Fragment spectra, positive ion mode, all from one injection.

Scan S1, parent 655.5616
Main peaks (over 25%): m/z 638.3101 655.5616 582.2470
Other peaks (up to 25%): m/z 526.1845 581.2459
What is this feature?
Unassigned. Eluted at 2.8 min.

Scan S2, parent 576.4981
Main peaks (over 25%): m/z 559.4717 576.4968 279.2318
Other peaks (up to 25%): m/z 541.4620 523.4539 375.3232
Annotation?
Likely formula C36H62O4 ([M+NH4]+, ion C36H66NO4+). Class: Fatty Acyls. Confidence 0.98. Eluted at 4.3 min.
Fragment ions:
279.2318 = C18H31O2+
523.4539 = C36H59O2+
541.4620 = C36H61O3+
559.4717 = C36H63O4+
576.4968 = precursor

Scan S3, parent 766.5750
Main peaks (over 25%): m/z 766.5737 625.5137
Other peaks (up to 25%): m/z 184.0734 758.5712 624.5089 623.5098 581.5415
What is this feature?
Lipid: PC O-36:5 (C44H80NO7P, [M+H]+). Only the total of carbons and double bonds is known. Eluted at 6.2 min.
Fragment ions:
184.0734 = C5H15NO4P+
624.5089 = C37H71NO4P+
766.5737 = precursor

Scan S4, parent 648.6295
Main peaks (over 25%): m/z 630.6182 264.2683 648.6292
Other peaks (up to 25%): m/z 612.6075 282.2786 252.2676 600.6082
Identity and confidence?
Head-group and chain ions give ceramide: Cer 18:1;O2/24:1, C42H81NO3, [M+H]+. Eluted at 8.4 min.
Fragment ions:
252.2676 = C17H34N+
264.2683 = C18H34N+
282.2786 = C18H36NO+
612.6075 = C42H78NO+
630.6182 = C42H80NO2+
648.6292 = precursor

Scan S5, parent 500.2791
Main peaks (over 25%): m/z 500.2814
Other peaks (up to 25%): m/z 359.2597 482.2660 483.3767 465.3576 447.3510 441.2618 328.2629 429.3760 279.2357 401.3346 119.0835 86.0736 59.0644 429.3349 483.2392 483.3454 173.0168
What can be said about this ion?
lysophosphatidylethanolamine; LPE 20:5; C25H42NO7P; [M+H]+. Eluted at 1.1 min.
Fragment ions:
328.2629 = C22H34NO+
359.2597 = C23H35O3+
441.2618 = C23H40NO5P+•
482.2660 = C25H41NO6P+
500.2814 = precursor

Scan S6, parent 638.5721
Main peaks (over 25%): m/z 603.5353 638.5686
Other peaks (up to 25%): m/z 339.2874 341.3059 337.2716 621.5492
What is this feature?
Likely formula C39H72O5 ([M+NH4]+, ion C39H76NO5+). Class: Glycerolipids. Confidence 0.97. Eluted at 8.2 min.
Fragment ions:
337.2716 = C21H37O3+
339.2874 = C21H39O3+
341.3059 = C21H41O3+
603.5353 = C39H71O4+
638.5686 = precursor

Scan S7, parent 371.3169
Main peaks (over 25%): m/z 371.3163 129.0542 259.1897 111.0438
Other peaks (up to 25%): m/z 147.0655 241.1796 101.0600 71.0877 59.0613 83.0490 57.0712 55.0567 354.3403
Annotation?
C22H42O4, seen as [M+H]+. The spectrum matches Di(2-ethylhexyl) adipate, CCCCC(CC)COC(=O)CCCCC(=O)OCC(CC)CCCC (MSI level 2). Compound class: Lipids and lipid-like molecules > Fatty Acyls. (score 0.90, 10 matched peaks). Eluted at 4.2 min.
Fragment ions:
83.0490 = C5H7O+
101.0600 = C5H9O2+
111.0438 = C6H7O2+
129.0542 = C6H9O3+
147.0655 = C6H11O4+
241.1796 = C14H25O3+
259.1897 = C14H27O4+
371.3163 = precursor

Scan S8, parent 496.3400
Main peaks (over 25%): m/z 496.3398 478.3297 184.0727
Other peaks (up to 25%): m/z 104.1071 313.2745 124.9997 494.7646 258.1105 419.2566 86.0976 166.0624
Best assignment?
Fragments are those of a lysophosphatidylcholine. Mass fits LPC 16:0, C24H50NO7P, as [M+H]+. Branching and the place of the chain on the backbone are not determined. Eluted at 1.5 min.
Fragment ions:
104.1071 = C5H14NO+
124.9997 = C2H6O4P+
166.0624 = C5H13NO3P+
184.0727 = C5H15NO4P+
313.2745 = C19H37O3+
419.2566 = C21H40O6P+
478.3297 = C24H49NO6P+
496.3398 = precursor

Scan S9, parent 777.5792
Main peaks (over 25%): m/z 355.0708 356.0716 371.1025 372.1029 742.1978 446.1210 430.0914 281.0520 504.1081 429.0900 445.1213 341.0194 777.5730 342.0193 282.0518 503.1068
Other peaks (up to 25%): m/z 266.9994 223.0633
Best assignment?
Unknown. Eluted at 5.4 min.

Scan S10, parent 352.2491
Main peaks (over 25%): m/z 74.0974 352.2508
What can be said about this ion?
Ion formula C20H34NO4+; adduct and structure open. Confidence 0.97. Eluted at 11.0 min.
Fragment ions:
74.0974 = C4H12N+
352.2508 = precursor

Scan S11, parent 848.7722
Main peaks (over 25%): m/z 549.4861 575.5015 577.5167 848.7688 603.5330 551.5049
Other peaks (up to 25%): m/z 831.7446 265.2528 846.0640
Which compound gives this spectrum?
Level 3: TG 50:2 | C53H98O6 | [M+NH4]+. Sum composition; the individual chains are not resolved. Eluted at 10.3 min.
Fragment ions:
265.2528 = C18H33O+
549.4861 = C35H65O4+
551.5049 = C35H67O4+
575.5015 = C37H67O4+
577.5167 = C37H69O4+
603.5330 = C39H71O4+
831.7446 = C53H99O6+
848.7688 = precursor

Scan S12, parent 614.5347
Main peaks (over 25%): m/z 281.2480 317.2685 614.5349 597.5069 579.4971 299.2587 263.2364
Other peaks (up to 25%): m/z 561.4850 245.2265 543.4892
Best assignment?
Likely formula C36H68O6 ([M+NH4]+, ion C36H72NO6+). Confidence 0.91. Eluted at 2.9 min.
Fragment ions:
245.2265 = C18H29+
263.2364 = C18H31O+
281.2480 = C18H33O2+
299.2587 = C18H35O3+
317.2685 = C18H37O4+
561.4850 = C36H65O4+
579.4971 = C36H67O5+
597.5069 = C36H69O6+
614.5349 = precursor

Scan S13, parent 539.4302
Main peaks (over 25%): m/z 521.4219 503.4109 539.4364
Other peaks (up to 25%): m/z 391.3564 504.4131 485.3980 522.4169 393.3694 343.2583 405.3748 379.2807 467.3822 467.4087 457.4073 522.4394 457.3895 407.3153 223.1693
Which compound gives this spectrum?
Tentative composition C32H59O6+. Confidence 0.77. Eluted at 1.5 min.
Fragment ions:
391.3564 = C26H47O2+
393.3694 = C26H49O2+
405.3748 = C27H49O2+
467.4087 = C29H55O4+
485.3980 = C32H53O3+
503.4109 = C32H55O4+
521.4219 = C32H57O5+
539.4364 = precursor

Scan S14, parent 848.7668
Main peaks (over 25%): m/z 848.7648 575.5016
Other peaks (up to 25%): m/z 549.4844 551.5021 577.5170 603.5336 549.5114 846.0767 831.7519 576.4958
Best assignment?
Level 3: TG 50:2 | C53H98O6 | [M+NH4]+. Eluted at 11.2 min.
Fragment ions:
549.4844 = C35H65O4+
551.5021 = C35H67O4+
575.5016 = C37H67O4+
577.5170 = C37H69O4+
603.5336 = C39H71O4+
848.7648 = precursor

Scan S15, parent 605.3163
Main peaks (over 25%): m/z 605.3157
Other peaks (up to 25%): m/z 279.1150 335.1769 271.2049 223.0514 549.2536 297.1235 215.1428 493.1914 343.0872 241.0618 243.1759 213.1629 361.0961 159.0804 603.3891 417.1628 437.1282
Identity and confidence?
Bis (2,4-di-tert-butylphenyl) pentaerythritol diphosphite, C33H50O6P2, [M+H]+, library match (level 2). SMILES C12(COP(Oc3ccc(C(C)(C)C)cc3C(C)(C)C)OC1)COP(Oc1ccc(C(C)(C)C)cc1C(C)(C)C)OC2. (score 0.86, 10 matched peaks). Eluted at 7.2 min.
Fragment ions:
159.0804 = C11H11O+
213.1629 = C16H21+
215.1428 = C15H19O+
223.0514 = C11H12O3P+
243.1759 = C17H23O+
271.2049 = C19H27O+
335.1769 = C19H28O3P+
605.3157 = precursor

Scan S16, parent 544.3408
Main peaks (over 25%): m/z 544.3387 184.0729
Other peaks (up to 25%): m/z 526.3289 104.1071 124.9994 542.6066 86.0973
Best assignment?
[M+H]+ of LPC 20:4, C28H50NO7P (rule-based lipid annotation). Eluted at 1.2 min.
Fragment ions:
104.1071 = C5H14NO+
124.9994 = C2H6O4P+
184.0729 = C5H15NO4P+
526.3289 = C28H49NO6P+
544.3387 = precursor

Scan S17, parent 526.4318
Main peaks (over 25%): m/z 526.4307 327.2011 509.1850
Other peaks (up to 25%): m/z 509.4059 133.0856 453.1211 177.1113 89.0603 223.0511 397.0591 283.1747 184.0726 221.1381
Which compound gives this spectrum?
Likely formula C27H56O8 ([M+NH4]+, ion C27H60NO8+). Class: Organooxygen compounds. Confidence 0.91. Eluted at 2.1 min.
Fragment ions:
283.1747 = C12H27O7+
327.2011 = C14H31O8+
509.4059 = C27H57O8+
526.4307 = precursor

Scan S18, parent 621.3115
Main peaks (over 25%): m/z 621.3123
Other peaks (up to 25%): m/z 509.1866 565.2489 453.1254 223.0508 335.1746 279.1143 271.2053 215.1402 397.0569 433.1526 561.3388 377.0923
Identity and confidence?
Likely formula C33H50O7P2 ([M+H]+, ion C33H51O7P2+). Class: Benzene and substituted derivatives. Confidence 0.93. Eluted at 5.0 min.
Fragment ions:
271.2053 = C19H27O+
279.1143 = C15H20O3P+
397.0569 = C17H19O7P2+
433.1526 = C19H31O7P2+
453.1254 = C21H27O7P2+
509.1866 = C25H35O7P2+
565.2489 = C29H43O7P2+
621.3123 = precursor
Chance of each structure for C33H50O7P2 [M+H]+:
CC(C)(C)c1ccc(OP2OCC3(CO2)COP(=O)(Oc2ccc(C(C)(C)C)cc2C(C)(C)C)OC3)c(C(C)(C)C)c1, p=30%
CC(C)(C)c1ccc(OP2(=O)OCC3(CO2)COP(=O)(c2ccc(C(C)(C)C)cc2C(C)(C)C)OC3)c(C(C)(C)C)c1 (in silico), p=4%
not listed, p=66%

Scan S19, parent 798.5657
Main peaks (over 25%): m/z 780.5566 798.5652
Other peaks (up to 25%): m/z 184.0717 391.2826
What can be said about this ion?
Likely formula C44H80NO9P ([M+H]+, ion C44H81NO9P+). Class: Glycerophospholipids. Confidence 0.91. Eluted at 4.9 min.
Fragment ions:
184.0717 = C9H12O4+•
391.2826 = C24H39O4+
780.5566 = C44H79NO8P+
798.5652 = precursor

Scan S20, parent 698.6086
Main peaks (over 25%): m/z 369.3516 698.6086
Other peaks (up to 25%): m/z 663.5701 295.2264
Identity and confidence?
Likely formula C45H76O4 ([M+NH4]+, ion C45H80NO4+). Class: Steroids and steroid derivatives. Confidence 0.99. Eluted at 8.5 min.
Fragment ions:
295.2264 = C18H31O3+
369.3516 = C27H45+
663.5701 = C45H75O3+
698.6086 = precursor

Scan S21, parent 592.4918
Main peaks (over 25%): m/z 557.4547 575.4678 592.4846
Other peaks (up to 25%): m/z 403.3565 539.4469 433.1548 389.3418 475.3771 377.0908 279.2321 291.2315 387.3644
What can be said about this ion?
Likely formula C36H62O5 ([M+NH4]+, ion C36H66NO5+). Confidence 0.92. Eluted at 2.7 min.
Fragment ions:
279.2321 = C18H31O2+
389.3418 = C26H45O2+
403.3565 = C27H47O2+
475.3771 = C30H51O4+
539.4469 = C36H59O3+
557.4547 = C36H61O4+
575.4678 = C36H63O5+

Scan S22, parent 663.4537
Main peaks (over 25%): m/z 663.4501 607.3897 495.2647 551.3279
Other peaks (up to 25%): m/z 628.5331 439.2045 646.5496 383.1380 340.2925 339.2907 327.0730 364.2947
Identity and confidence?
Formula C42H63O4P, ion [M+H]+. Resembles Tris(2,4-di-tert-butylphenyl)phosphate (c1(OP(=O)(Oc2ccc(C(C)(C)C)cc2C(C)(C)C)Oc2ccc(C(C)(C)C)cc2C(C)(C)C)ccc(C(C)(C)C)cc1C(C)(C)C) but not peak for peak; possibly an isomer. Class: Organic phosphoric acids and derivatives. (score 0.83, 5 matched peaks). Eluted at 7.8 min.
Fragment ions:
383.1380 = C22H24O4P+
439.2045 = C26H32O4P+
495.2647 = C30H40O4P+
551.3279 = C34H48O4P+
607.3897 = C38H56O4P+
663.4501 = precursor

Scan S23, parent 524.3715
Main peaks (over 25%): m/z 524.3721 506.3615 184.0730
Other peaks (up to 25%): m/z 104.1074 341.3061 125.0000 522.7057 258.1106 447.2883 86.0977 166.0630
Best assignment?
Lipid: LPC 18:0 (C26H54NO7P, [M+H]+). Eluted at 2.4 min.
Fragment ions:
104.1074 = C5H14NO+
125.0000 = C2H6O4P+
166.0630 = C5H13NO3P+
184.0730 = C5H15NO4P+
341.3061 = C21H41O3+
447.2883 = C23H44O6P+
506.3615 = C26H53NO6P+
524.3721 = precursor

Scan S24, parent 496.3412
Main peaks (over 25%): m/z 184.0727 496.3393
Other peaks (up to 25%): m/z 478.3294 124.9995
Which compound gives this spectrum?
Ion formula C24H51NO7P+; adduct and structure open. Class: Glycerophospholipids. Confidence 0.99. Eluted at 1.4 min.
Fragment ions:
124.9995 = C2H6O4P+
184.0727 = C5H15NO4P+
478.3294 = C24H49NO6P+
496.3393 = precursor

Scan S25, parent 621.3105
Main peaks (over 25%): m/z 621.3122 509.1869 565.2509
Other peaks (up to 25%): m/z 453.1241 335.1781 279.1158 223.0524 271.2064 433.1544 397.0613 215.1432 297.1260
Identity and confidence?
Likely formula C33H50O7P2 ([M+H]+, ion C33H51O7P2+). Class: Benzene and substituted derivatives. Confidence 0.95. Eluted at 4.6 min.
Fragment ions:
215.1432 = C15H19O+
271.2064 = C19H27O+
397.0613 = C17H19O7P2+
433.1544 = C19H31O7P2+
453.1241 = C21H27O7P2+
509.1869 = C25H35O7P2+
565.2509 = C29H43O7P2+
621.3122 = precursor
Chance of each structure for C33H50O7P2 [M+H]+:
CC(C)(C)c1ccc(OP2OCC3(CO2)COP(=O)(Oc2ccc(C(C)(C)C)cc2C(C)(C)C)OC3)c(C(C)(C)C)c1, p=30%
CC(C)(C)c1ccc(OP2(=O)OCC3(CO2)COP(=O)(c2ccc(C(C)(C)C)cc2C(C)(C)C)OC3)c(C(C)(C)C)c1 (in silico), p=4%
not listed, p=66%

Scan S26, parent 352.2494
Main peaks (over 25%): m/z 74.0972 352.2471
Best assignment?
Ion formula C20H34NO4+; adduct and structure open. Confidence 0.95. Eluted at 11.5 min.
Fragment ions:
74.0972 = C4H12N+
352.2471 = precursor

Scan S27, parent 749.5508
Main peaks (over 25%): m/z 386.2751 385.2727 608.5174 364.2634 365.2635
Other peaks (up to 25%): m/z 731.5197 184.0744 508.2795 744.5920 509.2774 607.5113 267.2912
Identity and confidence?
Unassigned. Eluted at 6.6 min.

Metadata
Study design: Plasma from patients in an intensive weight management clinic was profiled by untargeted metabolomics. Patients differed in glycemic status (normoglycemic, pre-diabetic, diabetic) and in the presence of neuropathy. The design supports comparing these groups.
Sample: method: reversed-phase LC-MS QTOF positive mode; run type: pooled QC
Title: Metabolomics Workbench ST000744 - GNPS - Metabolomics of intensive weight management clinic (IWMC) weight loss
